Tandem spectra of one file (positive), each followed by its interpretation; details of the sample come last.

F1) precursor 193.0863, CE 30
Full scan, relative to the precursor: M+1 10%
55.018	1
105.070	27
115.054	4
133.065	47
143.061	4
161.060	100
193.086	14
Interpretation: Composition C11H13O3+; not identified further. Likely class: Phenols. tR 248 s.
Annotated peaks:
m/z 193.086 C11H13O3+ (precursor)
m/z 161.060 C10H9O2+ (CH4O lost)
m/z 133.065 C9H9O+ (C2H4O2 lost)
m/z 115.054 C9H7+ (C2H6O3 lost)
m/z 105.070 C8H9+ (C3H4O3 lost)

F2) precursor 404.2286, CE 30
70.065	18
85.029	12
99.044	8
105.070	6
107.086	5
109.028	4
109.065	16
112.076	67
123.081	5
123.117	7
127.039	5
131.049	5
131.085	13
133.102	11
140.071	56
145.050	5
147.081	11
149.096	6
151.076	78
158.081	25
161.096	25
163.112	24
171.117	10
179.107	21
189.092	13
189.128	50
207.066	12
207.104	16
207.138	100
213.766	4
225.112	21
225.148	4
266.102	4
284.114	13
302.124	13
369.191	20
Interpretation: Composition C19H34NO8+; not identified further. tR 248 s.
Annotated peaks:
m/z 369.191 C19H29O7+ (H2O + NH3 lost)
m/z 302.124 C13H20NO7+
m/z 225.112 C12H17O4+
m/z 207.138 C13H19O2+
m/z 207.104 C15H13N+•
m/z 207.066 C11H11O4+
m/z 189.128 C13H17O+
m/z 189.092 C12H13O2+
m/z 179.107 C11H15O2+
m/z 171.117 C13H15+
m/z 163.112 C11H15O+
m/z 161.096 C11H13O+
m/z 158.081 C7H12NO3+
m/z 151.076 C9H11O2+
m/z 149.096 C10H13O+
m/z 147.081 C10H11O+
m/z 145.050 C6H9O4+
m/z 133.102 C10H13+
m/z 131.085 C10H11+
m/z 131.049 C9H7O+
m/z 127.039 C6H7O3+
m/z 123.117 C9H15+
m/z 123.081 C8H11O+
m/z 109.065 C7H9O+
m/z 107.086 C8H11+
m/z 105.070 C8H9+
m/z 99.044 C5H7O2+
m/z 85.029 C4H5O2+

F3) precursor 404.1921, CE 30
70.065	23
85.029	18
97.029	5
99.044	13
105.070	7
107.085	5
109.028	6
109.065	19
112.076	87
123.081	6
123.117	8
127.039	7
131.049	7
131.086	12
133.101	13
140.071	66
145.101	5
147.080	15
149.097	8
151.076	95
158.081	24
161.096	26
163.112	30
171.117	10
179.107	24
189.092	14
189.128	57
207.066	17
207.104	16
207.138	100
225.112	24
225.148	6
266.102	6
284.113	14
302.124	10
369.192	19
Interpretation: Composition C18H30NO9+; not identified further. tR 248 s.
Annotated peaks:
m/z 302.124 C13H20NO7+
m/z 284.113 C13H18NO6+
m/z 225.148 C13H21O3+
m/z 225.112 C12H17O4+
m/z 207.138 C13H19O2+
m/z 207.104 C15H13N+•
m/z 207.066 C11H11O4+
m/z 189.128 C13H17O+
m/z 189.092 C12H13O2+
m/z 179.107 C11H15O2+
m/z 171.117 C13H15+
m/z 163.112 C11H15O+
m/z 161.096 C11H13O+
m/z 158.081 C7H12NO3+
m/z 151.076 C9H11O2+
m/z 149.097 C10H13O+
m/z 147.080 C10H11O+
m/z 145.101 C11H13+
m/z 133.101 C10H13+
m/z 131.086 C10H11+
m/z 131.049 C9H7O+
m/z 127.039 C6H7O3+
m/z 123.117 C9H15+
m/z 123.081 C8H11O+
m/z 109.065 C7H9O+
m/z 109.028 C6H5O2+
m/z 107.085 C8H11+
m/z 105.070 C8H9+
m/z 99.044 C5H7O2+
m/z 97.029 C5H5O2+
m/z 85.029 C4H5O2+

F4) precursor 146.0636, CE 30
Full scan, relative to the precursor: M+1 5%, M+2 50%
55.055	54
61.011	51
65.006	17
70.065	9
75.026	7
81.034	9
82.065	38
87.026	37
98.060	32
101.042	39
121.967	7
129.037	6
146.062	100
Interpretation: Composition C6H12NOS+; not identified further. Likely class: Sulfoxides. tR 249 s.
Annotated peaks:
m/z 146.062 C6H12NOS+ (precursor)
m/z 129.037 C6H9OS+ (NH3 lost)
m/z 101.042 C5H9S+ (CH3NO lost)
m/z 98.060 C5H8NO+ (CH4S lost)
m/z 87.026 C4H7S+ (C2H5NO lost)
m/z 82.065 C5H8N+ (CH4OS lost)
m/z 81.034 C5H5O+ (CH7NS lost)
m/z 75.026 C3H7S+ (C3H5NO lost)
m/z 70.065 C4H8N+ (C2H4OS lost)
m/z 65.006 CH5OS+ (C5H7N lost)
m/z 61.011 C2H5S+ (C4H7NO lost)
m/z 55.055 C4H7+ (C2H5NOS lost)

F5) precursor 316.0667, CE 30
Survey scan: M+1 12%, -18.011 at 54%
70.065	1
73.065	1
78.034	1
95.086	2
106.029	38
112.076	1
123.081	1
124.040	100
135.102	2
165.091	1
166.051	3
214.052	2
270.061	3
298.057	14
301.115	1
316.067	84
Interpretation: Composition C12H14NO9+; not identified further. tR 249 s.
Annotated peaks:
m/z 316.067 C12H14NO9+ (precursor)
m/z 298.057 C12H12NO8+ (H2O lost)
m/z 124.040 C6H6NO2+
m/z 106.029 C6H4NO+

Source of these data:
Species: Arabidopsis thaliana
MS platform: Thermo Q Exactive HF hybrid Orbitrap
Method: HILIC amide, positive mode
Material: plant tissue
Dataset: Arabidopsis Nit1 knockout metabolomics
